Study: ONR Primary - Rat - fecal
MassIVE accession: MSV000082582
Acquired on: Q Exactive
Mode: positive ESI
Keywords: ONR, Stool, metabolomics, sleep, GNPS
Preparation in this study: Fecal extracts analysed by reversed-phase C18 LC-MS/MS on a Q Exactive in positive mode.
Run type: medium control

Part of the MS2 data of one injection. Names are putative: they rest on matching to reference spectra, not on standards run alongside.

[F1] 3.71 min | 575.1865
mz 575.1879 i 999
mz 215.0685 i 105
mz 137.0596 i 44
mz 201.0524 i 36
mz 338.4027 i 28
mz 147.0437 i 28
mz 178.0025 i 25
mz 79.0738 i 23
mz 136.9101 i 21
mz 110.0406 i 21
No confident match or formula.

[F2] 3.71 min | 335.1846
mz 335.1837 i 999 annotation C19H27O5+ precursor
mz 271.1689 i 443 annotation C18H23O2+
mz 317.1741 i 265 annotation C19H25O4+
mz 232.1409 i 221
mz 289.1790 i 208 annotation C18H25O3+
mz 121.1010 i 205 annotation C9H13+
mz 105.0698 i 196 annotation C8H9+
mz 181.1221 i 192 annotation C11H17O2+
mz 316.1979 i 190
mz 107.0854 i 175 annotation C8H11+
The ion is C19H27O5+.

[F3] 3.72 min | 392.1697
mz 137.0596 i 999 annotation C8H9O2+ (piece *Cc1ccc(O)c(OC)c1)
mz 233.0806 i 185 annotation C13H13O4+
mz 189.0908 i 178 annotation C12H13O2+
mz 311.1271 i 113 annotation C19H19O4+
mz 175.0752 i 103 annotation C11H11O2+
mz 329.1378 i 83 annotation C19H21O5+
mz 157.0647 i 63 annotation C11H9O+
mz 174.0673 i 51
mz 357.1330 i 51 annotation C20H21O6+
mz 129.0696 i 43 annotation C10H9+
Neutral formula C20H22O7 ([M+NH4]+); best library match Nortrachelogenin, SMILES C1(O)(Cc2ccc(O)c(OC)c2)C(=O)OCC1Cc1ccc(O)c(OC)c1. Compound class: Lignans, neolignans and related compounds / Furanoid lignans.

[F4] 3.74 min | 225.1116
mz 167.0702 i 999 annotation C9H11O3+
mz 133.1013 i 452 annotation C10H13+
mz 93.0698 i 401 annotation C7H9+
mz 169.1015 i 368
mz 91.0543 i 357 annotation C7H7+
mz 81.0700 i 320 annotation C6H9+
mz 111.0804 i 293 annotation C7H11O+
mz 137.0596 i 292 annotation C8H9O2+
mz 79.0544 i 280 annotation C6H7+
mz 147.1170 i 273 annotation C11H15+
C12H17O4+; most likely C12H16O4 as [M+H]+. No structure assigned.

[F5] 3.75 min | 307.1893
mz 167.1065 i 999 annotation C10H15O2+
mz 107.0854 i 658 annotation C8H11+
mz 307.1890 i 629 annotation C18H27O4+ precursor
mz 289.1790 i 359 annotation C18H25O3+
mz 261.1844 i 278 annotation C17H25O2+
mz 247.1689 i 168 annotation C16H23O2+
mz 149.0960 i 147 annotation C10H13O+
mz 121.1010 i 141 annotation C9H13+
mz 191.1428 i 107 annotation C13H19O+
mz 175.1116 i 105 annotation C12H15O+
Best ion formula, uncertain: C18H27O4+.

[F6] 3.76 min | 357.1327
mz 357.1316 i 999 annotation C20H21O6+ precursor
mz 325.1065 i 523 annotation C19H17O5+
mz 137.0597 i 387 annotation C8H9O2+
mz 297.1120 i 188 annotation C18H17O4+
mz 161.0595 i 165 annotation C10H9O2+
mz 121.0285 i 158 annotation C7H5O2+
mz 247.0961 i 143 annotation C14H15O4+
mz 279.1007 i 124 annotation C18H15O3+
mz 151.0391 i 113 annotation C8H7O3+
mz 175.0751 i 111 annotation C11H11O2+
The ion is C20H21O6+.

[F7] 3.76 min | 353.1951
mz 167.1066 i 999 annotation C10H15O2+
mz 107.0854 i 483 annotation C8H11+
mz 307.1899 i 222 annotation C18H27O4+
mz 289.1795 i 202 annotation C18H25O3+
mz 353.1931 i 198 annotation C19H29O6+ precursor
mz 291.1945 i 116 annotation C18H27O3+
mz 121.1014 i 95 annotation C9H13+
mz 149.0962 i 89 annotation C10H13O+
mz 335.1847 i 73 annotation C19H27O5+
mz 141.0908 i 70 annotation C8H13O2+
The ion is C19H29O6+.

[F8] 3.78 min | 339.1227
mz 307.0959 i 999 annotation C19H15O4+
mz 339.1225 i 769 annotation C20H19O5+ precursor
mz 311.1270 i 758 annotation C19H19O4+
mz 251.1063 i 648 annotation C17H15O2+
mz 264.0778 i 531 annotation C17H12O3+•
mz 229.0858 i 490 annotation C14H13O3+
mz 279.1009 i 426 annotation C18H15O3+
mz 308.1022 i 236
mz 177.0546 i 228 annotation C10H9O3+
mz 236.0832 i 185 annotation C16H12O2+•
The ion is C20H19O5+.

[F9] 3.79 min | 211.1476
mz 155.0854 i 999 annotation C12H11+
mz 211.1482 i 647 annotation C16H19+ precursor
mz 141.0697 i 157 annotation C11H9+
mz 169.1010 i 147 annotation C13H13+
mz 167.0704 i 140
mz 81.0336 i 134
mz 137.0598 i 89
mz 81.0700 i 88 annotation C6H9+
mz 183.1168 i 87 annotation C14H15+
mz 131.0855 i 78 annotation C10H11+
The ion is C16H19+.

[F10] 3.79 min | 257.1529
mz 211.1481 i 999 annotation C16H19+
mz 155.0855 i 493 annotation C12H11+
mz 257.1536 i 295 annotation C17H21O2+ precursor
mz 131.0854 i 96 annotation C10H11+
mz 169.1012 i 91 annotation C13H13+
mz 212.1514 i 83
mz 183.1168 i 76 annotation C14H15+
mz 239.1800 i 75
mz 145.1013 i 72 annotation C11H13+
mz 117.0699 i 72 annotation C9H9+
C17H21O2+; most likely C17H20O2 as [M+H]+. No structure assigned.

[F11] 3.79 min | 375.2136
mz 375.2144 i 999 annotation C20H32NaO5+ precursor
mz 357.2035 i 507 annotation C20H30NaO4+
mz 339.1930 i 79
mz 358.2065 i 67
mz 167.0701 i 27 annotation C9H11O3+
mz 151.0367 i 18
C20H32NaO5+; most likely C20H32O5 as [M+Na]+. No structure assigned.
Chance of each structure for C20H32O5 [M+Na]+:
Prostaglandin E2, CCCCCC(O)C=CC1C(O)CC(=O)C1CC=CCCCC(=O)O: 14%
PGI2, CCCCCC(O)C=CC1C(O)CC2OC(=CCCCC(=O)O)CC21: 11%
CC1=CC(=O)CC(C)(O)C2C(O)CC(C)(O)C2C(=O)C(C(C)C)CC1: 5%
something else: 70%

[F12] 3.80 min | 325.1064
mz 325.1066 i 999 annotation C19H17O5+ precursor
mz 121.0283 i 779 annotation C7H5O2+
mz 253.0855 i 470 annotation C16H13O3+
mz 269.1168 i 270 annotation C17H17O3+
mz 297.1114 i 258 annotation C18H17O4+
mz 289.1791 i 207
mz 83.0493 i 174 annotation C5H7O+
mz 109.0649 i 160 annotation C7H9O+
mz 282.0885 i 159 annotation C17H14O4+•
mz 254.0931 i 158 annotation C16H14O3+•
The ion is C19H17O5+.

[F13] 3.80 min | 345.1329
mz 313.1064 i 999 annotation C18H17O5+
mz 137.0597 i 380 annotation C8H9O2+
mz 191.0702 i 266 annotation C11H11O3+
mz 345.1323 i 258 annotation C19H21O6+ precursor
mz 131.0491 i 182 annotation C9H7O+
mz 314.1120 i 163
mz 295.0959 i 151 annotation C18H15O4+
mz 285.1118 i 124 annotation C17H17O4+
mz 253.0851 i 111 annotation C16H13O3+
mz 284.1641 i 110
The ion is C19H21O6+.

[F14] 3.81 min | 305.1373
mz 305.1380 i 999 annotation C17H21O5+ precursor
mz 177.0545 i 818 annotation C10H9O3+
mz 203.0700 i 128 annotation C12H11O3+
mz 189.0544 i 126 annotation C11H9O3+
mz 259.1328 i 89 annotation C16H19O3+
mz 259.1691 i 57
mz 137.0233 i 57 annotation C7H5O3+
mz 217.1223 i 52 annotation C14H17O2+
mz 178.0578 i 41
mz 163.0754 i 35 annotation C10H11O2+
C17H21O5+; most likely C17H20O5 as [M+H]+. No structure assigned. Likely class: Prenol lipids.
Chance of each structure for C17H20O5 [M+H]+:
CC1(C(=O)O)CCCC2(C)c3cc(O)c(O)cc3C(=O)CC12 (in silico): 9%
CC1(C(=O)O)CCCC2(C)c3ccc(O)c(O)c3C(=O)CC12 (in silico): 6%
something else: 85%

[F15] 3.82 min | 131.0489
mz 103.0542 i 999 annotation C8H7+
mz 131.0490 i 452 annotation C9H7O+ precursor
mz 91.0542 i 117
mz 104.0575 i 49
mz 72.9374 i 39
mz 125.9611 i 38
mz 88.0044 i 37
mz 71.9295 i 37
mz 107.9503 i 35
mz 129.0700 i 30
The ion is C9H7O+. Likely class: Cinnamic acids and derivatives. Co-elutes with F13, which gives this ion as a fragment: possibly formed in the source.

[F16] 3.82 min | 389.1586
mz 181.0494 i 999 annotation C9H9O4+
mz 209.0807 i 562 annotation C11H13O4+
mz 177.0544 i 543 annotation C10H9O3+
mz 371.1852 i 362
mz 55.0183 i 305 annotation C3H3O+
mz 167.0703 i 304 annotation C9H11O3+
mz 137.0596 i 281 annotation C8H9O2+
mz 131.0490 i 180 annotation C9H7O+
mz 175.0749 i 149 annotation C11H11O2+
mz 163.0750 i 144 annotation C10H11O2+
C21H25O7+; most likely C21H24O7 as [M+H]+. No structure assigned. Likely class: Furanoid lignans.
Chance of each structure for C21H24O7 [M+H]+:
Medioresil, COc1cc(C2OCC3C(c4cc(OC)c(O)c(OC)c4)OCC23)ccc1O: 12%
COc1cc(CC2COCC2C(=O)c2cc(OC)c(O)c(OC)c2)ccc1O (in silico): 11%
something else: 77%

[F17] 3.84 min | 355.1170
mz 323.0910 i 999 annotation C19H15O5+
mz 355.1173 i 258 annotation C20H19O6+ precursor
mz 324.0964 i 184
mz 277.0855 i 157 annotation C18H13O3+
mz 295.0955 i 135 annotation C18H15O4+
mz 305.0801 i 122 annotation C19H13O4+
mz 235.0750 i 64 annotation C16H11O2+
mz 294.0878 i 61
mz 308.0677 i 59
mz 207.0807 i 51 annotation C15H11O+
The ion is C20H19O6+.
Chance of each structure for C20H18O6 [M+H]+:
COC1=C(c2ccc(O)cc2)C2(CO2)C(OC)(c2ccc(O)cc2)C1=O: 10%
something else: 90%

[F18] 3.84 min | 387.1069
mz 387.1070 i 999 annotation C20H19O8+ precursor
mz 207.0287 i 648 annotation C10H7O5+
mz 131.0491 i 540 annotation C9H7O+
mz 137.0596 i 470 annotation C8H9O2+
mz 263.0545 i 396 annotation C13H11O6+
mz 209.0442 i 305 annotation C10H9O5+
mz 150.0676 i 275 annotation C9H10O2+•
mz 162.0673 i 262 annotation C10H10O2+•
mz 167.0701 i 205 annotation C9H11O3+
mz 233.0441 i 198 annotation C12H9O5+
Cleomiscosin A, COc1cc(C2Oc3c(OC)cc4ccc(=O)oc4c3OC2CO)ccc1O or a close isomer (C20H18O8, [M+H]+). Likely class: Coumarinolignans.
Chance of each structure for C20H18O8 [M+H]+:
Cleomiscosin B, COc1cc(C2Oc3c(c(OC)cc4ccc(=O)oc34)OC2CO)ccc1O: 13%
Cleomiscosin A, COc1cc(C2Oc3c(OC)cc4ccc(=O)oc4c3OC2CO)ccc1O: 12%
something else: 75%

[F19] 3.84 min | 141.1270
mz 141.1272 i 999 annotation C9H17O+ precursor
mz 71.0857 i 943 annotation C5H11+
mz 71.0494 i 638 annotation C4H7O+
mz 99.0803 i 514 annotation C6H11O+
mz 81.0699 i 235 annotation C6H9+
mz 67.0545 i 94 annotation C5H7+
mz 95.0854 i 56 annotation C7H11+
mz 118.9672 i 43
mz 74.0966 i 33
mz 55.0547 i 32
C9H17O+; most likely C9H16O as [M+H]+. No structure assigned.
Chance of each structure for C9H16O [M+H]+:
1-Nonen-4-one, C=CCC(=O)CCCCC: 12%
something else: 88%

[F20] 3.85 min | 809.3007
mz 167.0702 i 999 annotation C9H11O3+
mz 181.0494 i 369 annotation C9H9O4+
mz 173.0595 i 305 annotation C11H9O2+
mz 137.0596 i 144 annotation C8H9O2+
mz 613.2263 i 139 annotation C32H37O12+
mz 385.1281 i 121 annotation C21H21O7+
mz 233.0804 i 107 annotation C13H13O4+
mz 235.0966 i 96 annotation C13H15O4+
mz 387.1431 i 95 annotation C21H23O7+
mz 205.0856 i 91 annotation C12H13O3+
C42H49O16+; most likely C42H48O16 as [M+H]+. No structure assigned.

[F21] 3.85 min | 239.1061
mz 239.1065 i 999 annotation C16H15O2+ precursor
mz 115.0542 i 239 annotation C9H7+
mz 161.0596 i 142 annotation C10H9O2+
mz 211.1115 i 134 annotation C15H15O+
mz 221.1533 i 70
mz 95.0853 i 69
mz 81.0700 i 67 annotation C6H9+
mz 91.0542 i 64 annotation C7H7+
mz 179.0851 i 60 annotation C14H11+
mz 121.1009 i 57
The ion is C16H15O2+.

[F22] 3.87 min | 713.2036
mz 105.0334 i 999 annotation C7H5O+
mz 451.1205 i 452 annotation C19H24NaO11+
mz 127.0389 i 183 annotation C6H7O3+
mz 85.0284 i 134 annotation C4H5O2+
mz 69.0338 i 118 annotation C4H5O+
mz 179.0313 i 99 annotation C7H8NaO4+
mz 201.0369 i 94 annotation C6H10NaO6+
mz 331.0995 i 80 annotation C12H20NaO9+
mz 97.0285 i 75 annotation C5H5O2+
mz 713.2036 i 68 annotation C33H38NaO16+ precursor
C33H38NaO16+; most likely C33H38O16 as [M+Na]+. No structure assigned. Likely class: Organooxygen compounds. This ion alone may not settle the call.

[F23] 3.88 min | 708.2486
mz 105.0334 i 999 annotation C7H5O+
mz 107.0490 i 715 annotation C7H7O+
mz 267.0858 i 318 annotation C13H15O6+
mz 127.0388 i 114 annotation C6H7O3+
mz 249.0754 i 49 annotation C13H13O5+
mz 69.0337 i 44 annotation C4H5O+
mz 231.0650 i 37
mz 106.0367 i 34
C33H42NO16+; most likely C33H38O16 as [M+NH4]+. No structure assigned. Likely class: Organooxygen compounds.

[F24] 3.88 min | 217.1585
mz 217.1587 i 999 annotation C15H21O+ precursor
mz 161.0960 i 659 annotation C11H13O+
mz 171.1167 i 626 annotation C13H15+
mz 199.0751 i 515
mz 157.0649 i 365
mz 189.0912 i 362
mz 187.0753 i 318
mz 199.1479 i 308 annotation C15H19+
mz 129.0698 i 296 annotation C10H9+
mz 156.0570 i 244
The ion is C15H21O+.

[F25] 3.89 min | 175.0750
mz 175.0753 i 999 annotation C11H11O2+ precursor
mz 160.0519 i 300 annotation C10H8O2+•
mz 119.0854 i 111 annotation C9H11+
mz 115.0542 i 94 annotation C9H7+
mz 133.1011 i 84
mz 105.0699 i 80 annotation C8H9+
mz 147.0805 i 78 annotation C10H11O+
mz 107.0854 i 64
mz 91.0542 i 63 annotation C7H7+
mz 117.0697 i 53 annotation C9H9+
The ion is C11H11O2+.

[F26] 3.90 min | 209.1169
mz 135.1167 i 999 annotation C10H15+
mz 95.0855 i 971 annotation C7H11+
mz 93.0698 i 961 annotation C7H9+
mz 163.1116 i 892 annotation C11H15O+
mz 145.1011 i 760 annotation C11H13+
mz 107.0854 i 723 annotation C8H11+
mz 149.0597 i 555 annotation C9H9O2+
mz 79.0544 i 518 annotation C6H7+
mz 121.0647 i 497 annotation C8H9O+
mz 81.0700 i 467 annotation C6H9+
The ion is C12H17O3+.

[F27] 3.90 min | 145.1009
mz 145.1011 i 999 annotation C11H13+ precursor
mz 117.0698 i 363 annotation C9H9+
mz 121.9661 i 212
mz 105.0698 i 130 annotation C8H9+
mz 130.0777 i 105 annotation C10H10+•
mz 91.0543 i 68 annotation C7H7+
mz 143.0858 i 41
mz 122.0191 i 40
mz 62.9294 i 34
mz 115.0541 i 28 annotation C9H7+
The ion is C11H13+.

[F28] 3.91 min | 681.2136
mz 456.1396 i 999
mz 230.0545 i 571 annotation C11H11NaO4+•
mz 256.0708 i 343 annotation C13H13NaO4+•
mz 681.2150 i 332 annotation C33H38NaO14+ precursor
mz 663.2017 i 284
mz 205.0468 i 237 annotation C9H10NaO4+
mz 231.0633 i 222 annotation C11H12NaO4+
mz 137.0599 i 217 annotation C8H9O2+
mz 219.0639 i 206
mz 285.0728 i 116 annotation C14H14NaO5+
C33H38NaO14+; most likely C33H38O14 as [M+Na]+. No structure assigned.

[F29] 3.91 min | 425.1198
mz 230.0550 i 999 annotation C11H11NaO4+•
mz 425.1222 i 507 annotation C21H22NaO8+ precursor
mz 201.0522 i 142 annotation C10H10NaO3+
mz 218.0546 i 96
mz 187.0370 i 92 annotation C9H8NaO3+
mz 105.0336 i 78 annotation C7H5O+
mz 231.0595 i 73
mz 97.0287 i 55 annotation C5H5O2+
mz 250.0448 i 48
mz 145.0501 i 46 annotation C6H9O4+
C21H22NaO8+; most likely C21H22O8 as [M+Na]+. No structure assigned.
Chance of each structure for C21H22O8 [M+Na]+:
COc1cc(C(=O)C(CO)Oc2c(OC)cc(C=CC=O)cc2OC)ccc1O (in silico): 20%
something else: 80%

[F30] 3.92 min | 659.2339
mz 181.0494 i 999 annotation C9H9O4+
mz 235.0965 i 588 annotation C13H15O4+
mz 167.0701 i 318 annotation C9H11O3+
mz 175.0753 i 177 annotation C11H11O2+
mz 415.1397 i 139 annotation C22H23O8+
mz 403.1407 i 105
mz 221.0803 i 101 annotation C12H13O4+
mz 203.0700 i 83 annotation C12H11O3+
mz 195.0654 i 82 annotation C10H11O4+
mz 147.0806 i 74 annotation C10H11O+
C33H39O14+; most likely C33H38O14 as [M+H]+. No structure assigned. Likely class: Furanoid lignans.

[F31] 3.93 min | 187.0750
mz 187.0753 i 999 annotation C12H11O2+ precursor
mz 159.0804 i 168 annotation C11H11O+
mz 172.0519 i 142 annotation C11H8O2+•
mz 131.0855 i 125 annotation C10H11+
mz 145.1012 i 93
mz 144.0571 i 63 annotation C10H8O+•
mz 88.0216 i 60
mz 159.1165 i 53
mz 141.0693 i 49 annotation C11H9+
mz 131.0493 i 42 annotation C9H7O+
The ion is C12H11O2+.

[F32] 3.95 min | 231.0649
mz 105.0335 i 999 annotation C7H5O+
mz 231.0650 i 634 annotation C13H11O4+ precursor
mz 109.0284 i 266 annotation C6H5O2+
mz 171.1167 i 108
mz 81.0336 i 100 annotation C5H5O+
mz 185.1323 i 74
mz 109.1011 i 58
mz 213.1633 i 55
mz 213.1272 i 52
mz 157.1014 i 49
The ion is C13H11O4+.
Chance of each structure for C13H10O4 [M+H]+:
(4-oxopyran-2-yl)methyl benzoate, O=C(OCc1cc(=O)cco1)c1ccccc1: 5%
(5-formylfuran-2-yl)methyl benzoate, O=Cc1ccc(COC(=O)c2ccccc2)o1: 5%
something else: 90%

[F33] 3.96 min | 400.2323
mz 167.1065 i 999 annotation C10H15O2+
mz 167.0702 i 808 annotation C9H11O3+
mz 319.1893 i 503 annotation C19H27O4+
mz 107.0853 i 442 annotation C8H11+
mz 217.0862 i 331 annotation C13H13O3+
mz 107.0490 i 283 annotation C7H7O+
mz 301.1802 i 278 annotation C19H25O3+
mz 291.1956 i 185 annotation C18H27O3+
mz 149.0959 i 184 annotation C10H13O+
mz 181.0495 i 182 annotation C9H9O4+
C20H34NO7+; most likely C20H30O7 as [M+NH4]+. No structure assigned.

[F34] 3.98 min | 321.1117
mz 321.1118 i 999 annotation C20H17O4+ precursor
mz 289.0854 i 492 annotation C19H13O3+
mz 261.0904 i 420 annotation C18H13O2+
mz 306.0881 i 277 annotation C19H14O4+•
mz 290.0904 i 154
mz 303.1945 i 127
mz 107.0853 i 102 annotation C8H11+
mz 274.0615 i 90 annotation C18H10O3+•
mz 303.1584 i 86
mz 167.1065 i 79
The ion is C20H17O4+.

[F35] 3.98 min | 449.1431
mz 287.0906 i 999 annotation C16H15O5+
mz 167.0338 i 583 annotation C8H7O4+
mz 185.0443 i 298 annotation C8H9O5+
mz 147.0439 i 141 annotation C9H7O2+
mz 287.0560 i 99
mz 85.0286 i 97 annotation C4H5O2+
mz 288.0928 i 83
mz 107.0492 i 72 annotation C7H7O+
mz 195.1015 i 48
mz 193.0492 i 45 annotation C10H9O4+
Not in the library, but it fragments like naringenin-7-O-glucoside (O=C1CC(c2ccc(O)cc2)Oc2cc(OC3OC(CO)C(O)C(O)C3O)cc(O)c21) offset by +14.0157 = +CH2. 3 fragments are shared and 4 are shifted. That gives C22H24O10 ([M+H]+). Likely change: one more CH2 (methylated form or homolog). Treat the relationship as a lead only.

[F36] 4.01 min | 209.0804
mz 149.0597 i 999 annotation C9H9O2+
mz 121.0647 i 646 annotation C8H9O+
mz 106.0412 i 494 annotation C7H6O+•
mz 177.0544 i 425 annotation C10H9O3+
mz 93.0334 i 368 annotation C6H5O+
mz 125.0596 i 263 annotation C7H9O2+
mz 209.0806 i 251 annotation C11H13O4+ precursor
mz 181.0858 i 223 annotation C10H13O3+
mz 153.0909 i 180 annotation C9H13O2+
mz 91.0542 i 173 annotation C7H7+
The ion is C11H13O4+.

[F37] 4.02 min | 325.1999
mz 325.2005 i 999 annotation C18H29O5+ precursor
mz 289.1790 i 922 annotation C18H25O3+
mz 83.0492 i 847 annotation C5H7O+
mz 99.0805 i 809
mz 307.1891 i 760
mz 71.0858 i 717
mz 107.0489 i 686 annotation C7H7O+
mz 95.0855 i 625 annotation C7H11+
mz 93.0696 i 604 annotation C7H9+
mz 81.0699 i 577 annotation C6H9+
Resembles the [M+H-H2O]+ spectrum of FA 18:2;O3 (m/z 311.2217); the precursor differs by +O -H2. 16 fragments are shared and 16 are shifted. That gives C18H29O5+. The formula is firmer than the structure.

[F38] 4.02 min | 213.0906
mz 213.0910 i 999 annotation C14H13O2+ precursor
mz 119.0491 i 535 annotation C8H7O+
mz 185.0962 i 220 annotation C13H13O+
mz 195.0802 i 212 annotation C14H11O+
mz 157.1012 i 172 annotation C12H13+
mz 137.0595 i 166 annotation C8H9O2+
mz 167.0854 i 157 annotation C13H11+
mz 91.0542 i 155 annotation C7H7+
mz 107.0489 i 81 annotation C7H7O+
mz 157.0650 i 77 annotation C11H9O+
The ion is C14H13O2+.
